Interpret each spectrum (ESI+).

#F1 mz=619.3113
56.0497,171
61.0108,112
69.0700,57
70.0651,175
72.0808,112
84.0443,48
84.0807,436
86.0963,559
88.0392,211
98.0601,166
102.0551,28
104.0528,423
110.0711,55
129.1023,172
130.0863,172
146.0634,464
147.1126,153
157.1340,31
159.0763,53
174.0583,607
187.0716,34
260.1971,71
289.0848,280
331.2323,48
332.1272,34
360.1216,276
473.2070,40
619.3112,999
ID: Likely formula C26H46N6O9S ([M+H]+, ion C26H47N6O9S+). Likely class: Polypeptides. It comes off at 235 s.
Structure candidates for C26H46N6O9S [M+H]+, most likely first: CCC(C)C(NC(=O)C(C)NC(=O)C(CC(=O)O)NC(=O)C(CCSC)NC(C)=O)C(=O)NC(CCCCN)C(=O)O (in silico): 0.15 | not listed: 0.85
Peak formulas, by exact mass: 56.0497 C3H6N+ | 61.0108 C2H5S+ | 69.0700 C5H9+ | 70.0651 C4H8N+ | 72.0808 C4H10N+ | 84.0443 C4H6NO+ | 84.0807 C5H10N+ | 86.0963 C5H12N+ | 88.0392 C3H6NO2+ | 98.0601 C5H8NO+ | 102.0551 C4H8NO2+ | 104.0528 C4H10NS+ | 110.0711 C5H8N3+ | 129.1023 C6H13N2O+ | 130.0863 C6H12NO2+ | 146.0634 C6H12NOS+ | 147.1126 C6H15N2O2+ | 157.1340 C8H17N2O+ | 159.0763 C6H11N2O3+ | 174.0583 C7H12NO2S+ | 187.0716 C7H11N2O4+ | 260.1971 C12H26N3O3+ | 360.1216 C14H22N3O6S+ | 473.2070 C20H33N4O7S+ | 619.3112 C26H47N6O9S+ precursor

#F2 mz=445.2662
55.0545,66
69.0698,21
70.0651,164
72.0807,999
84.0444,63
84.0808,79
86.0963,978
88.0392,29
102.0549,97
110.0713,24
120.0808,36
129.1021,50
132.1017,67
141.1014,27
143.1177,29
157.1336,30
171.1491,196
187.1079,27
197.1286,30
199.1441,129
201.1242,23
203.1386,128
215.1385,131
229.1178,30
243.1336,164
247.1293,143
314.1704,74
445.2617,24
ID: Likely formula C20H36N4O7 ([M+H]+, ion C20H37N4O7+). It comes off at 237 s.
Structure candidates for C20H36N4O7 [M+H]+, most likely first: CCC(C)C(NC(=O)C(C)NC(=O)C(CCC(=O)O)NC(=O)C(N)CC(C)C)C(=O)O (in silico): 0.10 | not listed: 0.90
Peak formulas, by exact mass: 55.0545 C4H7+ | 70.0651 C4H8N+ | 72.0807 C4H10N+ | 84.0444 C4H6NO+ | 84.0808 C5H10N+ | 86.0963 C5H12N+ | 102.0549 C4H8NO2+ | 129.1021 C6H13N2O+ | 132.1017 C6H14NO2+ | 171.1491 C9H19N2O+ | 199.1441 C10H19N2O2+ | 203.1386 C9H19N2O3+ | 215.1385 C10H19N2O3+ | 243.1336 C11H19N2O4+ | 247.1293 C10H19N2O5+ | 314.1704 C14H24N3O5+ | 445.2617 C20H37N4O7+ precursor

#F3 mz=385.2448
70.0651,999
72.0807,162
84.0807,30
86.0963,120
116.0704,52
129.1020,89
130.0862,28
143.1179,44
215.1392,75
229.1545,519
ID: Likely formula C18H32N4O5 ([M+H]+, ion C18H33N4O5+). Likely class: Polypeptides. It comes off at 238 s.
Structure candidates for C18H32N4O5 [M+H]+, most likely first: CC(C)CC(NC(=O)C1CCCN1C(=O)CNC(=O)C(N)C(C)C)C(=O)O (in silico): 0.04 | CCC(C)C(NC(=O)C1CCCN1C(=O)CNC(=O)C(N)C(C)C)C(=O)O (in silico): 0.04 | CCC(C)C(NC(=O)C1CCCN1C(=O)C(NC(=O)CN)C(C)C)C(=O)O (in silico): 0.03 | not listed: 0.89
Peak formulas, by exact mass: 70.0651 C4H8N+ | 72.0807 C4H10N+ | 86.0963 C5H12N+ | 116.0704 C5H10NO2+ | 129.1020 C6H13N2O+ | 143.1179 C7H15N2O+ | 215.1392 C10H19N2O3+ | 229.1545 C11H21N2O3+

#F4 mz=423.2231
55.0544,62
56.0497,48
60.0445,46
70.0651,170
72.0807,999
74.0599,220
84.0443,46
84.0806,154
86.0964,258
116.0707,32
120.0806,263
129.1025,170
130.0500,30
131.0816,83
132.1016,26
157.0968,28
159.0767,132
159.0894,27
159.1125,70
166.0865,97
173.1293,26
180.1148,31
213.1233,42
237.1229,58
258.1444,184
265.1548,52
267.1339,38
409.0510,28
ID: Likely formula C20H30N4O6 ([M+H]+, ion C20H31N4O6+). Likely class: Polypeptides. It comes off at 238 s.
Peak formulas, by exact mass: 55.0544 C4H7+ | 56.0497 C3H6N+ | 60.0445 C2H6NO+ | 70.0651 C4H8N+ | 72.0807 C4H10N+ | 74.0599 C3H8NO+ | 84.0443 C4H6NO+ | 84.0806 C5H10N+ | 86.0964 C5H12N+ | 120.0806 C8H10N+ | 129.1025 C6H13N2O+ | 131.0816 C5H11N2O2+ | 159.0767 C6H11N2O3+ | 159.1125 C7H15N2O2+ | 166.0865 C9H12NO2+ | 213.1233 C10H17N2O3+ | 237.1229 C12H17N2O3+ | 258.1444 C11H20N3O4+ | 265.1548 C14H21N2O3+

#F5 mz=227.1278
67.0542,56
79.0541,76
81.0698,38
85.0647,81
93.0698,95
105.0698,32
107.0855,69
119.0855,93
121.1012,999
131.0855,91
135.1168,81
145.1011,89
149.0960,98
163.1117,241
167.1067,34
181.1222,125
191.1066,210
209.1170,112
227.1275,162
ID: Level 3: related to the [M+H]+ ion of 2-Methyl-3-methoxy-4-phenylbutyric acid, COC(Cc1ccccc1)C(C)C(=O)O, with +H2O (+18.0106 Da). That gives C12H19O4+. Likely change: water added: a hydrated form, or a less dehydrated ion of the same compound. The link is tentative. It comes off at 241 s.
Peak formulas, by exact mass: 67.0542 C5H7+ | 79.0541 C6H7+ | 81.0698 C6H9+ | 85.0647 C5H9O+ | 93.0698 C7H9+ | 105.0698 C8H9+ | 107.0855 C8H11+ | 119.0855 C9H11+ | 121.1012 C9H13+ | 131.0855 C10H11+ | 135.1168 C10H15+ | 145.1011 C11H13+ | 149.0960 C10H13O+ | 163.1117 C11H15O+ | 167.1067 C10H15O2+ | 181.1222 C11H17O2+ | 191.1066 C12H15O2+ | 209.1170 C12H17O3+ | 227.1275 C12H19O4+ precursor

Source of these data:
Species: Mus musculus
Acquired on: Q Exactive
Study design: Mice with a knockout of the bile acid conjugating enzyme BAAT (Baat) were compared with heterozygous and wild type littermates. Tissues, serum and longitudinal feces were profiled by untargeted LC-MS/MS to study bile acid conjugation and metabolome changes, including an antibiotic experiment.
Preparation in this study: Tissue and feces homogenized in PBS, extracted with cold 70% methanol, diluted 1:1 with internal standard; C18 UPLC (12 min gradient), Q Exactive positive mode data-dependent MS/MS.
Sample: extract: 70% methanol; material: cecum
Dataset: BAAT knockout mouse metabolome
Repository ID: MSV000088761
